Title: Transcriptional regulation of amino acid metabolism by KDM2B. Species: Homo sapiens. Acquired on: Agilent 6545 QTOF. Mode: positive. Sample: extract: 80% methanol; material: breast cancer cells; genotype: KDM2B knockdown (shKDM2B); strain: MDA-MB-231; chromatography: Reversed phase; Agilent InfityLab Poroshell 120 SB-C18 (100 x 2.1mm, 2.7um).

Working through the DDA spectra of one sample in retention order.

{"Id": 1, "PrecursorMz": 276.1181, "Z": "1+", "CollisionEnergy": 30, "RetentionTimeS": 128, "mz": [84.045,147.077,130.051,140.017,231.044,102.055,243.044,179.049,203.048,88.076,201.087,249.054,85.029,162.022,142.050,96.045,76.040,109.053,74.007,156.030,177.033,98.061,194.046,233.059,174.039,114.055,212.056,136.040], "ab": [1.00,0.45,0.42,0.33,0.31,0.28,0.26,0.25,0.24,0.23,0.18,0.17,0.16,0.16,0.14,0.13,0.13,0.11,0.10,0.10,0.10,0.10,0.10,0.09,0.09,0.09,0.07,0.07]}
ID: The ion is C10H18N3O6+.
Candidates for C10H17N3O6 [M+H]+, with the chance of each: gamma-Glutamylglutamine, NC(=O)CCC(NC(=O)CCC(N)C(=O)O)C(=O)O, p=0.07; Gln-Glu, NC(=O)CCC(N)C(=O)NC(CCC(=O)O)C(=O)O, p=0.05; NC(CCC(=O)NCC(=O)NCCC(=O)O)C(=O)O, p=0.04; none of these, p=0.84
Annotated peaks: 212.056 = C9H10NO5+ loss of CH8N2O; 201.087 = C8H13N2O4+ loss of C2H5NO2; 194.046 = C9H8NO4+ loss of CH10N2O2; 174.039 = C6H8NO5+; 156.030 = C6H6NO4+; 147.077 = C5H11N2O3+; 142.050 = C6H8NO3+; 136.040 = C7H6NO2+; 130.051 = C5H8NO3+; 114.055 = C5H8NO2+; 109.053 = C6H7NO+•; 102.055 = C4H8NO2+; 98.061 = C5H8NO+; 96.045 = C5H6NO+; 88.076 = C4H10NO+; 85.029 = C4H5O2+; 84.045 = C4H6NO+; 76.040 = C2H6NO2+

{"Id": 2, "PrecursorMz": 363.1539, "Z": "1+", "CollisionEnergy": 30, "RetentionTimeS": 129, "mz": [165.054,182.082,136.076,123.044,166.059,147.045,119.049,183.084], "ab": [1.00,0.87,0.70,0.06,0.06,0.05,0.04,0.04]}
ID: The ion is C18H23N2O6+.
Annotated peaks: 182.082 = C9H12NO3+; 165.054 = C9H9O3+; 147.045 = C9H7O2+; 136.076 = C8H10NO+; 123.044 = C7H7O2+; 119.049 = C8H7O+

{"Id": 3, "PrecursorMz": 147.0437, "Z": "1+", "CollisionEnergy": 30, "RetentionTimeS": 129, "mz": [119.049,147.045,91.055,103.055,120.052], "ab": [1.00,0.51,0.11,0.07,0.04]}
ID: The ion is C9H7O2+. Possibly formed in the source.
Annotated peaks: 147.045 = precursor; 119.049 = C8H7O+ loss of CO; 103.055 = C8H7+ loss of CO2; 91.055 = C7H7+ loss of C2O2

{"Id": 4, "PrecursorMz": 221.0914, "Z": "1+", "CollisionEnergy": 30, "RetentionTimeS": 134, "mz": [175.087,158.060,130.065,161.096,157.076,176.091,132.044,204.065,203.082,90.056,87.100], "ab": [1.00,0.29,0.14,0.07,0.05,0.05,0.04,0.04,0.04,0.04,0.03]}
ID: C11H13N2O3+; most likely C11H12N2O3 as [M+H]+. No structure assigned.
Candidates for C11H12N2O3 [M+H]+, with the chance of each: Oxindolylalanine, NC(CC1C(=O)Nc2ccccc21)C(=O)O, p=0.37; O=C(O)C1CC2c3ccccc3NOC2N1, p=0.04; 2-(3-amino-2-oxo-3,4-dihydro-1H-quinolin-4-yl)acetic acid, NC1C(=O)Nc2ccccc2C1CC(=O)O, p=0.04; O=C(O)C1CC2(O)c3ccccc3NC2N1, p=0.03; none of these, p=0.52
Annotated peaks: 175.087 = C10H11N2O+ loss of CH2O2; 158.060 = C10H8NO+ loss of CH5NO2; 157.076 = C10H9N2+ loss of CH2O2 + H2O; 132.044 = C8H6NO+ loss of C3H7NO2; 130.065 = C9H8N+ loss of C2H5NO3

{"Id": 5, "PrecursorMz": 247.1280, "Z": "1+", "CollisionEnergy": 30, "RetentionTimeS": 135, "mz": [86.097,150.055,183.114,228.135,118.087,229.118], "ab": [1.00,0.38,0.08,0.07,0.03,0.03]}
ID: C10H19N2O5+; most likely C10H18N2O5 as [M+H]+. No structure assigned.
Candidates for C10H18N2O5 [M+H]+, with the chance of each: Ile-Asp, CCC(C)C(N)C(=O)NC(CC(=O)O)C(=O)O, p=0.14; Leu-Asp, CC(C)CC(N)C(=O)NC(CC(=O)O)C(=O)O, p=0.12; Asp-Ile, CCC(C)C(NC(=O)C(N)CC(=O)O)C(=O)O, p=0.03; none of these, p=0.71
Annotated peaks: 150.055 = C8H8NO2+ loss of C2H11NO3; 86.097 = C5H12N+
